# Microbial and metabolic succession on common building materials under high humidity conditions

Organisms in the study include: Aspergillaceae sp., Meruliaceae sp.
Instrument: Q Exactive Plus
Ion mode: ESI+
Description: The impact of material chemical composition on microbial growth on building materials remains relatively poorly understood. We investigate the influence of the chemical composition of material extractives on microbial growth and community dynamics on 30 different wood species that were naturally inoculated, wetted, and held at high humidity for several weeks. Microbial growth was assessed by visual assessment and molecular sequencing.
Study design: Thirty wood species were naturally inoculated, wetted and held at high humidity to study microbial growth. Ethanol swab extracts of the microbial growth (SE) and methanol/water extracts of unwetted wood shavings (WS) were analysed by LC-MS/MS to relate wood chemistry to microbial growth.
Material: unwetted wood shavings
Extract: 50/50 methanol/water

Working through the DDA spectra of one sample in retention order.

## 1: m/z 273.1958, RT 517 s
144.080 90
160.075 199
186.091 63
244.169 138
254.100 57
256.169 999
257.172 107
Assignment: C17H25N2O+; most likely C17H24N2O as [M+H]+. No structure assigned. (p = 0.92).
Chance of each structure for C17H24N2O [M+H]+: 0.39 1-hexyl-2,3,4,9-tetrahydro-1H-pyrido[3,4-b]indol-6-ol, CCCCCCC1NCCc2c1[nH]c1ccc(O)cc21; 0.03 CCCCCC1NCCc2c1[nH]c1ccc(OC)cc21; 0.58 something else

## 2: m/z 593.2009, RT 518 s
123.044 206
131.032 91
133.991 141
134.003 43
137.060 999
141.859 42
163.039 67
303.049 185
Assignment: Ion formula C32H33O11+; adduct and structure open. (p = 0.96)

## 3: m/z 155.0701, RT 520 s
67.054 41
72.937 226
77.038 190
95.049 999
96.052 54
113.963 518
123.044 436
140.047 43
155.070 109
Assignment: C8H11O3+; most likely C8H10O3 as [M+H]+. No structure assigned. (p = 0.99).
Chance of each structure for C8H10O3 [M+H]+: 0.22 Syringol, COc1cccc(OC)c1O; 0.78 something else

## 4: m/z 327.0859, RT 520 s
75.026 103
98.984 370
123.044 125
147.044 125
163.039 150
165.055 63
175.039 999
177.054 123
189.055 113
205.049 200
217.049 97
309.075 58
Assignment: Ion formula C18H15O6+; adduct and structure open. (p = 1.00)

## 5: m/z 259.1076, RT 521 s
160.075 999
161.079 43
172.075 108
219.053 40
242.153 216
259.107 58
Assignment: Tentative composition C14H15N2O3+. (p = 0.69).
Chance of each structure: 0.05 Bufobutanoic Acid, O=C(O)CCC(=O)NCCc1c[nH]c2ccc(O)cc12 as [M+H-H2O]+; 0.05 CNC(=O)c1c(O)c2cccc3c2n(c1=O)CCC3 as [M+H]+; 0.90 something else

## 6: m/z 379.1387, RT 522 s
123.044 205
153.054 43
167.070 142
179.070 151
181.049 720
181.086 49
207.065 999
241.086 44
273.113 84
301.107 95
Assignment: C19H23O8+; most likely C19H22O8 as [M+H]+. No structure assigned. (p = 0.93).
Chance of each structure for C19H22O8 [M+H]+: 0.18 COc1cc(C(=O)C(CO)c2cc(OC)c(O)c(OC)c2)cc(OC)c1O; 0.07 COc1cc(C(=O)C(CO)Oc2c(OC)cccc2OC)cc(OC)c1O; 0.75 something else

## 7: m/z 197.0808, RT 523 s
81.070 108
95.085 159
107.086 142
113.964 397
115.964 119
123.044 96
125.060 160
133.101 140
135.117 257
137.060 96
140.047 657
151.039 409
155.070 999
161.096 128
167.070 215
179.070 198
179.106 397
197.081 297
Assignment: C10H13O4+; most likely C10H12O4 as [M+H]+. No structure assigned. (p = 0.80)

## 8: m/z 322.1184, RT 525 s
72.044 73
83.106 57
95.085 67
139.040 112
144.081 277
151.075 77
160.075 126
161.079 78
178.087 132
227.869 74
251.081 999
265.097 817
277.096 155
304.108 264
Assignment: Tentative composition C18H16N3O3+. (p = 0.55)
